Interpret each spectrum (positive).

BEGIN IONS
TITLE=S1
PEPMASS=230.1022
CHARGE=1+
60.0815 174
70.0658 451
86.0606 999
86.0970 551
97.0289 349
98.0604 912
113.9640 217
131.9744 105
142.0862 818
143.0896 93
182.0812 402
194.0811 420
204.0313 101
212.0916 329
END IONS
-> Ion formula C10H16NO5+; adduct and structure open. Retention time: 0.4 min.
Peak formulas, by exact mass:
60.0815: C3H10N+
70.0658: C4H8N+
86.0606: C4H8NO+
86.0970: C5H12N+
97.0289: C5H5O2+
98.0604: C5H8NO+
142.0862: C7H12NO2+
182.0812: C9H12NO3+
194.0811: C10H12NO3+
212.0916: C10H14NO4+

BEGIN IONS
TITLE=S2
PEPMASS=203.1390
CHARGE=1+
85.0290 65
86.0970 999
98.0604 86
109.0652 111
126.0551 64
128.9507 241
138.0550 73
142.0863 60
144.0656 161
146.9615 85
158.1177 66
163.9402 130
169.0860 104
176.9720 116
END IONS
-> Ion formula C9H19N2O3+; adduct and structure open. Retention time: 0.4 min.
Peak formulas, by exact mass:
85.0290: C4H5O2+
86.0970: C5H12N+
98.0604: C5H8NO+
109.0652: C7H9O+
126.0551: C6H8NO2+
142.0863: C7H12NO2+
144.0656: C6H10NO3+
158.1177: C8H16NO2+

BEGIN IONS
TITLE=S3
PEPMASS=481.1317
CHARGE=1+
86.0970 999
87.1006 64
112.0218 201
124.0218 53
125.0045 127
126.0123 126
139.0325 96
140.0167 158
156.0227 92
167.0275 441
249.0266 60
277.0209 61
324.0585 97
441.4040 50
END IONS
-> Ion formula C19H25N6O5S2+; adduct and structure open. Retention time: 0.5 min.
Peak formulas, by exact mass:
86.0970: C5H12N+
112.0218: C5H6NS+
124.0218: C6H6NS+
125.0045: C4H3N3S+•
126.0123: C4H4N3S+
139.0325: C6H7N2S+
140.0167: C6H6NOS+
156.0227: C5H6N3OS+
167.0275: C7H7N2OS+
277.0209: C10H13O5S2+
324.0585: C12H14N5O2S2+
Structure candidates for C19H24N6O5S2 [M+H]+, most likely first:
CON=C(C(=O)NC1C(=O)N2C(C(=O)[O-])C(C[N+]3(C)CCCC3)=CSC12)c1csc(N)n1, p=0.30
other, p=0.70

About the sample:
Organism: Homo sapiens
Instrument: Q Exactive
Study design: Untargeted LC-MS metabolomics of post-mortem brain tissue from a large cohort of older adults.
Material: brain tissue
Project: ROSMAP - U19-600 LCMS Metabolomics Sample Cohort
Keywords: brain
